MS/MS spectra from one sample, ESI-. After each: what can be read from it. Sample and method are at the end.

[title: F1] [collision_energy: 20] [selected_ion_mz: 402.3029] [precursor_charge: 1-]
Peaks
103.0557 | 9 C8H7-
104.0567 | 2
147.0448 | 49 C9H7O2-
147.0553 | 15
148.0490 | 8
164.0706 | 100 C9H10NO2-
165.0758 | 12
205.0081 | 4
254.2501 | 38 C16H32NO-
255.2681 | 2
256.2725 | 8
258.2604 | 2
266.2545 | 2
267.2530 | 2
402.3025 | 24 precursor
-> Ion formula C25H40NO3-; adduct and structure open. Estimated probability 1.00. RT 2.7 min.

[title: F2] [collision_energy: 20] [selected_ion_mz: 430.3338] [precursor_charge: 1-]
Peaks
103.0540 | 9 C8H7-
147.0465 | 51 C9H7O2-
164.0720 | 73 C9H10NO2-
165.0764 | 15
282.2828 | 98 C18H36NO-
283.2892 | 37
294.2839 | 10 C19H36NO-
386.3518 | 7
430.3333 | 100 precursor
-> Ion formula C27H44NO3-; adduct and structure open. Likely class: Carboxylic acids and derivatives. Estimated probability 1.00. RT 3.2 min.

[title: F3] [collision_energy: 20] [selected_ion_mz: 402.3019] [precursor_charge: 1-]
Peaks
103.0530 | 9
147.0446 | 39 C9H7O2-
148.0429 | 2
164.0706 | 100 C9H10NO2-
164.1376 | 2
165.0762 | 12
254.2495 | 26 C16H32NO-
255.2548 | 7
266.2479 | 4 C17H32NO-
359.3086 | 1
402.3029 | 31 precursor
-> Ion formula C25H40NO3-; adduct and structure open. Estimated probability 1.00. RT 2.7 min.

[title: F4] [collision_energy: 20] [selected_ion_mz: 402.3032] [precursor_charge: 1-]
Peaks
103.0577 | 7
104.0580 | 7
147.0455 | 38 C9H7O2-
164.0709 | 100 C9H10NO2-
165.0720 | 5
166.0707 | 6
167.0854 | 3
182.1317 | 4
188.8540 | 2
193.1738 | 3
232.8441 | 2
235.0638 | 7
235.1580 | 10
254.2516 | 30 C16H32NO-
255.2607 | 3
266.2594 | 3
-> Ion formula C25H40NO3-; adduct and structure open. Estimated probability 1.00. RT 2.8 min.

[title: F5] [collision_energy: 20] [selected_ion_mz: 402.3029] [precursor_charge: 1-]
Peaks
103.0540 | 13 C8H7-
146.0706 | 2
147.0398 | 17
147.0477 | 41
148.0459 | 5
149.0525 | 1
164.0708 | 100 C9H10NO2-
165.0779 | 10
214.0737 | 1
254.2465 | 36 C16H32NO-
255.2476 | 4
266.2434 | 2
267.2620 | 3
280.2648 | 2
341.2961 | 1
402.3026 | 30 precursor
-> Ion formula C25H40NO3-; adduct and structure open. Likely class: Carboxylic acids and derivatives. Estimated probability 1.00. RT 2.8 min.

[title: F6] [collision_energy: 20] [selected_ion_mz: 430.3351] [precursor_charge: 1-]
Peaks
103.0556 | 8 C8H7-
147.0467 | 43 C9H7O2-
148.0435 | 3
148.0519 | 3
164.0730 | 100 C9H10NO2-
165.0766 | 7
282.2841 | 25
283.2804 | 3
294.2786 | 6 C19H36NO-
384.3336 | 2
430.3351 | 26 precursor
-> Ion formula C27H44NO3-; adduct and structure open. Estimated probability 1.00. RT 3.1 min.

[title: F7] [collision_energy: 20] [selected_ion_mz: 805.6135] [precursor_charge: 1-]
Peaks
164.0670 | 3
164.0771 | 4
165.0842 | 22
254.2533 | 8
277.2261 | 5
402.3018 | 50 C25H40NO3-
403.2958 | 100 C24H39N2O3-
403.3949 | 4
403.4597 | 4
548.3062 | 5
-> Ion formula C50H81N2O6-; adduct and structure open. Another ion of the same compound would help confirm this. Estimated probability 0.98. RT 2.7 min.

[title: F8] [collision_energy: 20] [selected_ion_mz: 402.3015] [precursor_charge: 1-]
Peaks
103.0244 | 1
103.0545 | 9 C8H7-
104.0603 | 1
147.0459 | 52 C9H7O2-
148.0309 | 2
148.0423 | 4
148.0507 | 2
148.1367 | 1
164.0717 | 100 C9H10NO2-
164.1398 | 5
164.1977 | 5
165.0742 | 8
254.2491 | 30 C16H32NO-
255.2559 | 3
266.2559 | 2
295.2556 | 7
363.0457 | 2
402.3007 | 26 precursor
-> Ion formula C25H40NO3-; adduct and structure open. Likely class: Carboxylic acids and derivatives. Estimated probability 1.00. RT 2.7 min.

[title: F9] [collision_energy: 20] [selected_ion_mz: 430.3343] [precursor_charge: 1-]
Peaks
103.0548 | 14 C8H7-
118.0663 | 2
147.0451 | 47 C9H7O2-
148.0493 | 9
164.0736 | 100 C9H10NO2-
164.1775 | 1
165.0770 | 7
166.0786 | 2
282.2834 | 25 C18H36NO-
283.2854 | 6
284.2844 | 1
294.2895 | 6
386.3422 | 2
430.3323 | 62 precursor
-> Ion formula C27H44NO3-; adduct and structure open. Estimated probability 1.00. RT 3.1 min.

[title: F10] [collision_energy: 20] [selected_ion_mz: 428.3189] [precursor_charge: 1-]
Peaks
103.0546 | 6
130.0937 | 4
147.0453 | 35 C9H7O2-
148.0507 | 5
164.0706 | 100 C9H10NO2-
165.0708 | 9 C13H9-
280.2583 | 4
282.2616 | 2
292.2611 | 5
309.0387 | 2
384.3215 | 2
384.3622 | 3
428.3174 | 40 precursor
-> Level 3: C27H43NO3 | [M-H]- | FA 18:1 amide of phenylalanine or isomer. RT 2.8 min.

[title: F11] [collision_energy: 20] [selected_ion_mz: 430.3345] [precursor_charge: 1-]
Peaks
103.0482 | 2
103.0570 | 7 C8H7-
147.0475 | 41
148.0463 | 3
149.0517 | 1
164.0723 | 100 C9H10NO2-
165.0753 | 10
282.2801 | 23 C18H36NO-
283.2857 | 8
294.2717 | 6
294.2941 | 2
295.2891 | 1
430.3328 | 40 precursor
-> Ion formula C27H44NO3-; adduct and structure open. Estimated probability 1.00. RT 3.1 min.

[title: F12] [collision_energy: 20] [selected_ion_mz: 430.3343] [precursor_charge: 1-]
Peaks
103.0563 | 9 C8H7-
104.0602 | 2
147.0458 | 51 C9H7O2-
148.0472 | 7
164.0720 | 100 C9H10NO2-
165.0757 | 11
282.2811 | 33 C18H36NO-
283.2777 | 3
294.2740 | 3
294.2894 | 2
295.2864 | 1
359.3303 | 1
386.3347 | 3
430.3360 | 38 precursor
-> Ion formula C27H44NO3-; adduct and structure open. Estimated probability 1.00. RT 3.1 min.

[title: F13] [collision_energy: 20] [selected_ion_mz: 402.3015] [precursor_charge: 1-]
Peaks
103.0524 | 7
104.0584 | 3
147.0450 | 41 C9H7O2-
148.0490 | 4
164.0724 | 100 C9H10NO2-
164.1603 | 1
165.0724 | 11 C13H9-
166.0773 | 3
254.2492 | 39 C16H32NO-
255.2479 | 5
255.2643 | 2
266.2502 | 8 C17H32NO-
280.2614 | 1
309.7361 | 1
356.2945 | 1
358.3199 | 2
368.0127 | 2
402.3052 | 24 precursor
-> Ion formula C25H40NO3-; adduct and structure open. Estimated probability 1.00. RT 2.7 min.

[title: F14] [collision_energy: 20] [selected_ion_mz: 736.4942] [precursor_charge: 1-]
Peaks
152.9931 | 6
214.8887 | 9
261.9528 | 2
275.9392 | 3
277.2181 | 96 C18H29O2-
278.2240 | 27
279.2335 | 100 C18H31O2-
279.7363 | 2
280.2374 | 26
408.2232 | 3
456.2615 | 6
491.2805 | 2
645.9905 | 3
699.2970 | 2
700.2234 | 3
700.2923 | 3
702.5297 | 2
736.5052 | 62
-> C41H71NO8P-; most likely C41H72NO8P as [M-H]-. No structure assigned. Estimated probability 0.95. RT 3.3 min.

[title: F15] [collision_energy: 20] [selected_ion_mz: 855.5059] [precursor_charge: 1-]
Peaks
153.0080 | 1
223.0030 | 5
241.0121 | 16
259.0233 | 2
277.2195 | 21 C18H29O2-
278.2215 | 3
279.2361 | 24 C18H31O2-
280.2334 | 4
297.0352 | 6
413.2200 | 7 C21H33O8-
415.2277 | 11
543.0991 | 1
575.2591 | 2 C27H44O11P-
577.2783 | 8 C27H46O11P-
578.2987 | 3
595.2820 | 4
840.5717 | 3
855.5049 | 100 precursor
-> PI 18:2_18:3, C45H77O13P, [M-H]-; phosphatidylinositol by its class-specific fragments. Double-bond positions are not determined. RT 3.4 min.

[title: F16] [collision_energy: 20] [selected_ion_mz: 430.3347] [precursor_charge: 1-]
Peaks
100.9322 | 1
103.0570 | 1
147.0471 | 51 C9H7O2-
148.0478 | 5
149.0568 | 2
162.1403 | 1
164.0716 | 100 C9H10NO2-
164.1479 | 10
165.0761 | 18
282.2822 | 38 C18H36NO-
283.2835 | 9
284.2897 | 3
294.2797 | 3
295.2852 | 4
384.3224 | 2
385.3340 | 3
386.3499 | 2
430.3353 | 57 precursor
-> Ion formula C27H44NO3-; adduct and structure open. Estimated probability 1.00. RT 3.2 min.

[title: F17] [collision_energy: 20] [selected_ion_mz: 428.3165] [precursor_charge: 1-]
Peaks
103.0557 | 6
103.0620 | 7
118.0674 | 7
147.0489 | 29
148.0474 | 3
164.0473 | 3
164.0708 | 100 C9H10NO2-
165.0716 | 5
280.2770 | 8
281.2656 | 3
292.2614 | 15
428.3214 | 39 precursor
-> [M-H]- of C27H43NO3. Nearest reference: FA 18:1 amide of phenylalanine; the fit is partial. The chain is known only by its carbons and double bonds. RT 2.8 min.

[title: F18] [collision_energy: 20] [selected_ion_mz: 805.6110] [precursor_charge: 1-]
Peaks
164.0767 | 12
280.2395 | 21
340.0939 | 6
402.3024 | 100 C25H40NO3-
403.2992 | 41
660.3703 | 5
-> Ion formula C50H81N2O6-; adduct and structure open. Another ion of the same compound would help confirm this. Estimated probability 0.98. RT 2.7 min.

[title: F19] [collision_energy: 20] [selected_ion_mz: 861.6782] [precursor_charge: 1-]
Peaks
164.0752 | 15
280.2343 | 8
282.2978 | 15
294.2802 | 2
347.2679 | 4
348.2619 | 5
349.2745 | 3
366.2863 | 3
367.2757 | 4
430.3340 | 100 C27H44NO3-
430.3857 | 5 C25H52NO4-
431.3425 | 14
478.2765 | 2
825.5517 | 7
826.5305 | 3
826.5747 | 5
827.5559 | 5
827.6165 | 6
-> Ion formula C54H89N2O6-; adduct and structure open. Likely class: Carboxylic acids and derivatives. Another ion of the same compound would help confirm this. Estimated probability 0.98. RT 3.1 min.

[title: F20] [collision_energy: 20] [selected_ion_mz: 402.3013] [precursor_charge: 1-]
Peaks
103.0519 | 12
103.8652 | 1
104.0612 | 2
147.0435 | 53 C9H7O2-
148.0420 | 2
164.0719 | 100 C9H10NO2-
165.0722 | 14 C13H9-
196.0863 | 1
253.2541 | 1
254.2526 | 19
255.2670 | 1
266.2476 | 5 C17H32NO-
331.2600 | 2
358.3087 | 3
402.3048 | 20 precursor
-> [M-H]- of C25H41NO3: Phe-C16:0, CCCCCCCCCCCCCCCC(=O)NC(Cc1ccccc1)C(=O)O, or an isomer much like it. Estimated probability 0.93. RT 2.8 min.
Chance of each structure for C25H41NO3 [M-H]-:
Phe-C16:0, CCCCCCCCCCCCCCCC(=O)NC(Cc1ccccc1)C(=O)O, p=0.93
not listed, p=0.07

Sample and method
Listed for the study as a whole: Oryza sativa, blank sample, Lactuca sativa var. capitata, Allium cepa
Mass spectrometer: Waters Xevo G2 Q-Tof
Sample: growth med: soil (promix and vermiculite); organism: Lagenaria siceraria; tissue: leaf, stem
Dataset: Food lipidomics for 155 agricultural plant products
